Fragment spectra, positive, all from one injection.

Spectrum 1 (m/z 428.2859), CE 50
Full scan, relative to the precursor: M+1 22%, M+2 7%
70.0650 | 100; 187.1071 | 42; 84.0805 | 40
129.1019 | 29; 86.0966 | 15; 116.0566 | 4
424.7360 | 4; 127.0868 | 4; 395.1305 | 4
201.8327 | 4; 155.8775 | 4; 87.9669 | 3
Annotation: Likely formula C20H37N5O5 ([M+H]+, ion C20H38N5O5+). Likely class: Polypeptides. tR 631 s.
Peak formulas, by exact mass: 70.0650: C4H8N+ | 84.0805: C5H10N+ | 86.0966: C5H12N+ | 129.1019: C6H13N2O+ | 187.1071: C8H15N2O3+

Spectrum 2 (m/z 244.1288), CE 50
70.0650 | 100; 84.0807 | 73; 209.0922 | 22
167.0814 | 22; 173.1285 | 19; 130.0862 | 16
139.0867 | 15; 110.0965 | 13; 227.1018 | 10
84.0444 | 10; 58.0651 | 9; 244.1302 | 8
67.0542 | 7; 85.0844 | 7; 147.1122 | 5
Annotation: Composition C10H18N3O4+; not identified further. tR 632 s.
Peak formulas, by exact mass: 58.0651: C3H8N+ | 67.0542: C5H7+ | 70.0650: C4H8N+ | 84.0444: C4H6NO+ | 84.0807: C5H10N+ | 110.0965: C7H12N+ | 130.0862: C6H12NO2+ | 139.0867: C7H11N2O+ | 147.1122: C6H15N2O2+ (loss of C4H3NO2) | 167.0814: C8H11N2O2+ (loss of C2H7NO2) | 173.1285: C8H17N2O2+ (loss of C2HNO2) | 209.0922: C10H13N2O3+ (loss of H2O + NH3) | 227.1018: C10H15N2O4+ (loss of NH3) | 244.1302: C10H18N3O4+ (precursor)
Structure candidates for C10H17N3O4 [M+H]+, most likely first: Pro-Gln, NC(=O)CCC(NC(=O)C1CCCN1)C(=O)O: 9% | NC(=O)C(CCC(=O)O)NC(=O)C1CCCN1: 3% | none of these: 88%

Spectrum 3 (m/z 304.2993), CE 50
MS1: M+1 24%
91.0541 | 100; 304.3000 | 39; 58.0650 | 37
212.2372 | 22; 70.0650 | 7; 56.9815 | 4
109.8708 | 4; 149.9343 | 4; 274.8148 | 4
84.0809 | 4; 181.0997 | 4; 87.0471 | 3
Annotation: Composition C21H38N+; not identified further. Likely class: Benzene and substituted derivatives. tR 632 s.
Peak formulas, by exact mass: 58.0650: C3H8N+ | 70.0650: C4H8N+ | 91.0541: C7H7+ | 212.2372: C14H30N+ (loss of C7H8) | 304.3000: C21H38N+ (precursor)

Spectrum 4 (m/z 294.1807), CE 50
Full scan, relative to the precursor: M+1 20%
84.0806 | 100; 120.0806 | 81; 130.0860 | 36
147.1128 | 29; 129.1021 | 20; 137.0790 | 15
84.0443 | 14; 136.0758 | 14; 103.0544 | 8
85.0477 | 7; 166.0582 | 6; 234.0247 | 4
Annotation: Composition C15H24N3O3+; not identified further. tR 631 s.
Peak formulas, by exact mass: 84.0443: C4H6NO+ | 84.0806: C5H10N+ | 103.0544: C8H7+ | 120.0806: C8H10N+ | 129.1021: C6H13N2O+ | 130.0860: C6H12NO2+ | 136.0758: C8H10NO+ | 147.1128: C6H15N2O2+

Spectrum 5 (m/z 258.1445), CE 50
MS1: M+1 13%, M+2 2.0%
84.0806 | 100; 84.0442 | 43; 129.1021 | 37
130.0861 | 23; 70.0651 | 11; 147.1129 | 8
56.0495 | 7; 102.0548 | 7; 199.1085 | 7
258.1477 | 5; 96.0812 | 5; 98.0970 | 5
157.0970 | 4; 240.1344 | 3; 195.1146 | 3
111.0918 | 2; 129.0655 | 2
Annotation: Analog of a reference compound (NC(CCCCNC(=O)CCC(N)C(=O)O)C(=O)O); mass difference -18.0106, -H2O. 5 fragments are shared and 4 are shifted. That gives C11H20N3O4+. The scaffold is a hypothesis. tR 631 s.
Peak formulas, by exact mass: 56.0495: C3H6N+ | 70.0651: C4H8N+ | 84.0442: C4H6NO+ | 84.0806: C5H10N+ | 102.0548: C4H8NO2+ | 111.0918: C6H11N2+ | 129.1021: C6H13N2O+ | 130.0861: C6H12NO2+ | 147.1129: C6H15N2O2+ | 240.1344: C11H18N3O3+ (loss of H2O)

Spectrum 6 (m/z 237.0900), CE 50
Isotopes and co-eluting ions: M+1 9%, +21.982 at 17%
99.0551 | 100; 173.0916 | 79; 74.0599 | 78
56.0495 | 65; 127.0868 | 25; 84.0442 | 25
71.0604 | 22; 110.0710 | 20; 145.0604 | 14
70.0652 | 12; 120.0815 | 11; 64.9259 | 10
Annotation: Likely formula C8H16N2O4S ([M+H]+, ion C8H17N2O4S+). Likely class: Carboxylic acids and derivatives. tR 630 s.
Peak formulas, by exact mass: 56.0495: C3H6N+ | 70.0652: C4H8N+ | 71.0604: C3H7N2+ | 74.0599: C3H8NO+ | 84.0442: C4H6NO+ | 99.0551: C4H7N2O+ | 120.0815: C8H10N+ | 127.0868: C6H11N2O+ | 145.0604: C5H9N2O3+ (loss of C3H8OS) | 173.0916: C7H13N2O3+ (loss of CH4OS)
Structure candidates for C8H16N2O4S [M+H]+, most likely first: 2-(2-aminopropanoylamino)-4-methylsulfinylbutanoic acid, CC(N)C(=O)NC(CCS(C)=O)C(=O)O: 17% | CC(NC(=O)C(N)CCS(C)=O)C(=O)O (in silico): 5% | none of these: 78%

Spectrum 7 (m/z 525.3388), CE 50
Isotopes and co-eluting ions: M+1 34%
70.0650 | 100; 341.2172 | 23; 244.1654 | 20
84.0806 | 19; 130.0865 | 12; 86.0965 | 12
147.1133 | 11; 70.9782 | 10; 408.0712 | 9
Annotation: Likely formula C25H44N6O6 ([M+H]+, ion C25H45N6O6+). Likely class: Polypeptides. tR 634 s.
Peak formulas, by exact mass: 70.0650: C4H8N+ | 84.0806: C5H10N+ | 86.0965: C5H12N+ | 130.0865: C6H12NO2+ | 147.1133: C6H15N2O2+ | 244.1654: C11H22N3O3+ | 341.2172: C16H29N4O4+
Structure candidates for C25H44N6O6 [M+H]+, most likely first: CCC(C)C(NC(=O)C(C)N)C(=O)N1CCCC1C(=O)N1CCCC1C(=O)NC(CCCCN)C(=O)O (in silico): 15% | CC(C)CC(NC(=O)C(C)N)C(=O)N1CCCC1C(=O)N1CCCC1C(=O)NC(CCCCN)C(=O)O (in silico): 9% | none of these: 76%

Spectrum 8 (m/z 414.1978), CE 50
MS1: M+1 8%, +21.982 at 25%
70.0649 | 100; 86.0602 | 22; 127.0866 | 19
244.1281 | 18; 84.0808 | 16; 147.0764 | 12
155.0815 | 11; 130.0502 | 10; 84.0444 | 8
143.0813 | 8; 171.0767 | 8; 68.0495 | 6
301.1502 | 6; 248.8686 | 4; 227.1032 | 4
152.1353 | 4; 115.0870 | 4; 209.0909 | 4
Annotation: Likely formula C17H27N5O7 ([M+H]+, ion C17H28N5O7+). tR 632 s.
Peak formulas, by exact mass: 68.0495: C4H6N+ | 70.0649: C4H8N+ | 84.0444: C4H6NO+ | 84.0808: C5H10N+ | 86.0602: C4H8NO+ | 127.0866: C6H11N2O+ | 130.0502: C5H8NO3+ | 143.0813: C6H11N2O2+ | 147.0764: C5H11N2O3+ | 155.0815: C7H11N2O2+ | 171.0767: C7H11N2O3+ | 244.1281: C10H18N3O4+ | 301.1502: C12H21N4O5+

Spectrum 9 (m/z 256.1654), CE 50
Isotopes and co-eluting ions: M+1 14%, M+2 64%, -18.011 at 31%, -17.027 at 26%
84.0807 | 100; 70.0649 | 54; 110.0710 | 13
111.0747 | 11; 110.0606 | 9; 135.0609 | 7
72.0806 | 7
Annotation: Composition C12H22N3O3+; not identified further. This ion alone may not settle the call. tR 632 s.
Peak formulas, by exact mass: 70.0649: C4H8N+ | 72.0806: C4H10N+ | 84.0807: C5H10N+ | 110.0606: C6H8NO+ | 110.0710: C5H8N3+

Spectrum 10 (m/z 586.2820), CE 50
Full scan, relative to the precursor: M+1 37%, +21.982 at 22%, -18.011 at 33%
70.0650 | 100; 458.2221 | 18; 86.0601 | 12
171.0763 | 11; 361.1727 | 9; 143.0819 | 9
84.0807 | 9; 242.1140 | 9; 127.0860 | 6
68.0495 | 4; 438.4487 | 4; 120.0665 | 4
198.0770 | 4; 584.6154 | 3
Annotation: Likely formula C24H39N7O10 ([M+H]+, ion C24H40N7O10+). Likely class: Polypeptides. tR 634 s.
Peak formulas, by exact mass: 68.0495: C4H6N+ | 70.0650: C4H8N+ | 84.0807: C5H10N+ | 86.0601: C4H8NO+ | 127.0860: C6H11N2O+ | 143.0819: C6H11N2O2+ | 171.0763: C7H11N2O3+

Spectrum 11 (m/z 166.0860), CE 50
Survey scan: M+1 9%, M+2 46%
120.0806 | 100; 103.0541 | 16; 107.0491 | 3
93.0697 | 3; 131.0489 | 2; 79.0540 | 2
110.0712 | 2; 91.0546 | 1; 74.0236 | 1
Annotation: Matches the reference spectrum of Phenylalanine. Formula C9H11NO2, ion [M+H]+, structure NC(Cc1ccccc1)C(=O)O. Class: Organic acids and derivatives / Carboxylic acids and derivatives. tR 631 s.
Peak formulas, by exact mass: 79.0540: C6H7+ (loss of C3H5NO2) | 91.0546: C7H7+ (loss of C2H5NO2) | 93.0697: C7H9+ (loss of C2H3NO2) | 103.0541: C8H7+ (loss of CH5NO2) | 107.0491: C7H7O+ (loss of C2H5NO) | 120.0806: C8H10N+ (loss of CH2O2) | 131.0489: C9H7O+ (loss of H2O + NH3)

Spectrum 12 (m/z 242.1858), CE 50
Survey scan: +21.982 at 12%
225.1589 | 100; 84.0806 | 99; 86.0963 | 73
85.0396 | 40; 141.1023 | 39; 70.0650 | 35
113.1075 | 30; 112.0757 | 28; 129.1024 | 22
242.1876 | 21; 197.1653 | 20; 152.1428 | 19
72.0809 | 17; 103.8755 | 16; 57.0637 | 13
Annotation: Likely formula C12H23N3O2 ([M+H]+, ion C12H24N3O2+). tR 630 s.
Peak formulas, by exact mass: 70.0650: C4H8N+ | 72.0809: C4H10N+ | 84.0806: C5H10N+ | 85.0396: C3H5N2O+ | 86.0963: C5H12N+ | 112.0757: C6H10NO+ | 113.1075: C6H13N2+ | 129.1024: C6H13N2O+ | 141.1023: C7H13N2O+ | 152.1428: C10H18N+ (loss of C2H6N2O2) | 197.1653: C11H21N2O+ (loss of CH3NO) | 225.1589: C12H21N2O2+ (loss of NH3) | 242.1876: C12H24N3O2+ (precursor)
Structure candidates for C12H23N3O2 [M+H]+, most likely first: 3-(4-aminobutyl)-6-(2-methylpropyl)piperazine-2,5-dione, CC(C)CC1NC(=O)C(CCCCN)NC1=O: 22% | 3-(4-aminobutyl)-6-[(2S)-butan-2-yl]piperazine-2,5-dione, CCC(C)C1NC(=O)C(CCCCN)NC1=O (in silico): 10% | none of these: 68%

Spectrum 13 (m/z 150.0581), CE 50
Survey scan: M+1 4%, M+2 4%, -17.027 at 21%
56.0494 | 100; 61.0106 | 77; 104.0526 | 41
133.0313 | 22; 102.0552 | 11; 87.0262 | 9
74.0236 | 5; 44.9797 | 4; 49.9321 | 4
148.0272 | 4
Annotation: Neutral formula C5H11NO2S ([M+H]+); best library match Methionine, SMILES CSCCC(N)C(=O)O. tR 632 s.
Peak formulas, by exact mass: 44.9797: CHS+ | 56.0494: C3H6N+ (loss of C2H6O2S) | 61.0106: C2H5S+ (loss of C3H7NO2) | 87.0262: C4H7S+ (loss of CH5NO2) | 102.0552: C4H8NO2+ (loss of CH4S) | 104.0526: C4H10NS+ (loss of CH2O2) | 133.0313: C5H9O2S+ (loss of NH3)

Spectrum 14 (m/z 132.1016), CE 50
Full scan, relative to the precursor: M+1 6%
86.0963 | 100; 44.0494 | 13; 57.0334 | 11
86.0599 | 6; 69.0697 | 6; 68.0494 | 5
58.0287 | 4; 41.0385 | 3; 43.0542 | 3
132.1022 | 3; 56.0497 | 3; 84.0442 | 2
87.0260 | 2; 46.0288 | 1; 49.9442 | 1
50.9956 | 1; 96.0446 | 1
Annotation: [M+H]+ of C6H13NO2. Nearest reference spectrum Leucine, CC(C)CC(N)C(=O)O; the fit is partial, so an isomer is as likely. Could also be Norleucine (CCCCC(N)C(=O)O). tR 632 s.
Peak formulas, by exact mass: 41.0385: C3H5+ (loss of C3H9NO2) | 43.0542: C3H7+ (loss of C3H7NO2) | 44.0494: C2H6N+ (loss of C4H8O2) | 69.0697: C5H9+ (loss of CH5NO2) | 86.0963: C5H12N+ (loss of CH2O2) | 132.1022: C6H14NO2+ (precursor)

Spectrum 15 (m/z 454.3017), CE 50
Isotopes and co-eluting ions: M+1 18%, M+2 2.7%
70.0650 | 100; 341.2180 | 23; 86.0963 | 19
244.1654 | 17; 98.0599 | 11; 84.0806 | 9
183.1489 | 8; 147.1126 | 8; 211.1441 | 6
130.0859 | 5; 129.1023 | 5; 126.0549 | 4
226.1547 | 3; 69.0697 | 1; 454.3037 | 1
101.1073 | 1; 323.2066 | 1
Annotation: Likely formula C22H39N5O5 ([M+H]+, ion C22H40N5O5+). Likely class: Polypeptides. tR 630 s.
Peak formulas, by exact mass: 70.0650: C4H8N+ | 84.0806: C5H10N+ | 86.0963: C5H12N+ | 98.0599: C5H8NO+ | 126.0549: C6H8NO2+ | 129.1023: C6H13N2O+ | 130.0859: C6H12NO2+ | 147.1126: C6H15N2O2+ | 183.1489: C10H19N2O+ | 211.1441: C11H19N2O2+ | 244.1654: C11H22N3O3+ | 341.2180: C16H29N4O4+ | 454.3037: C22H40N5O5+ (precursor)
Structure candidates for C22H39N5O5 [M+H]+, most likely first: CCC(C)C(N)C(=O)N1CCCC1C(=O)N1CCCC1C(=O)NC(CCCCN)C(=O)O (in silico): 20% | none of these: 80%

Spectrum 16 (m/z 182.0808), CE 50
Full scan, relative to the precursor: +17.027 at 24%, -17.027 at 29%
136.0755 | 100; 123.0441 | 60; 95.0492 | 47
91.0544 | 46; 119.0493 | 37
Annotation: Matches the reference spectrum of Tyrosine. Formula C9H11NO3, ion [M+H]+, structure NC(Cc1ccc(O)cc1)C(=O)O. Belongs to Carboxylic acids and derivatives. tR 630 s.
Peak formulas, by exact mass: 91.0544: C7H7+ benzyl/tropylium | 95.0492: C6H7O+ from *c1ccc(O)cc1 | 119.0493: C8H7O+ (loss of CH5NO2) | 123.0441: C7H7O2+ (loss of C2H5NO) | 136.0755: C8H10NO+ tyrosine immonium

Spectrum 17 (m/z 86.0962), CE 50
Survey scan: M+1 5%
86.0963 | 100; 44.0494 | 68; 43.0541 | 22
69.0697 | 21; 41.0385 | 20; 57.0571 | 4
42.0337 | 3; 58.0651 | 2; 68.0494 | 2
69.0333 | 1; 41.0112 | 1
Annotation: Composition C5H12N+; not identified further. tR 630 s.
Peak formulas, by exact mass: 41.0385: C3H5+ (loss of C2H7N) | 43.0541: C3H7+ (loss of C2H5N) | 44.0494: C2H6N+ (loss of C3H6) | 69.0697: C5H9+ (loss of NH3) | 86.0963: C5H12N+ (precursor)

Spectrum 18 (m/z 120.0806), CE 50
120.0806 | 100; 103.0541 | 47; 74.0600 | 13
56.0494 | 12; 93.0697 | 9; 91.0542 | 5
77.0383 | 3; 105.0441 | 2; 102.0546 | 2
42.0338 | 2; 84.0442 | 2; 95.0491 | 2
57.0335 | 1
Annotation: Composition C8H10N+; not identified further. Possibly formed in the source. tR 631 s.
Peak formulas, by exact mass: 56.0494: C3H6N+ (loss of C5H4) | 77.0383: C6H5+ (loss of C2H5N) | 91.0542: C7H7+ (loss of CH3N) | 93.0697: C7H9+ (loss of HCN) | 103.0541: C8H7+ (loss of NH3) | 120.0806: C8H10N+ (precursor)

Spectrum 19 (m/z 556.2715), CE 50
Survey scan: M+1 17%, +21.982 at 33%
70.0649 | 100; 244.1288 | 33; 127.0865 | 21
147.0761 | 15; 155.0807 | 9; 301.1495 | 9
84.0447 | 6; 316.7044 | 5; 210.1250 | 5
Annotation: Likely formula C23H37N7O9 ([M+H]+, ion C23H38N7O9+). tR 631 s.
Peak formulas, by exact mass: 70.0649: C4H8N+ | 84.0447: C4H6NO+ | 127.0865: C6H11N2O+ | 147.0761: C5H11N2O3+ | 155.0807: C7H11N2O2+ | 244.1288: C10H18N3O4+
Structure candidates for C23H37N7O9 [M+H]+, most likely first: CC(O)C(NC(=O)CN)C(=O)N1CCCC1C(=O)NCC(=O)N1CCCC1C(=O)NC(CCC(N)=O)C(=O)O: 11% | none of these: 89%

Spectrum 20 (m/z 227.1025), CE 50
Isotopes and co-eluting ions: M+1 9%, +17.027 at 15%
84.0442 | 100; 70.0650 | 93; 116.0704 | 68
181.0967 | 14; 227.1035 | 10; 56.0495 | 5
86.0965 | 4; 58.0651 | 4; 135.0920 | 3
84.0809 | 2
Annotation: Level 2: PyroGlu-Pro | C10H14N2O4 | [M+H]+ | O=C1CCC(C(=O)N2CCCC2C(=O)O)N1 Isomers are not excluded. tR 634 s.
Peak formulas, by exact mass: 56.0495: C3H6N+ | 70.0650: C4H8N+ pyrrolinium (proline/pyrrolidine immonium) | 84.0442: C4H6NO+ from *C1CCC(=O)N1 | 84.0809: C5H10N+ | 116.0704: C5H10NO2+ | 135.0920: C8H11N2+ (loss of C2H4O4) | 181.0967: C9H13N2O2+ (loss of CH2O2) | 227.1035: C10H15N2O4+ (precursor)

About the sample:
Species: Escherichia coli
Mass spectrometer: Thermo Orbitrap Exploris 240
Sample metadata: material: culture supernatant; time: 2 h; strain: clinical isolate; dose: 4x MIC; sample source: E coli bacteria medium supernatant; timepoint: 2h
Study: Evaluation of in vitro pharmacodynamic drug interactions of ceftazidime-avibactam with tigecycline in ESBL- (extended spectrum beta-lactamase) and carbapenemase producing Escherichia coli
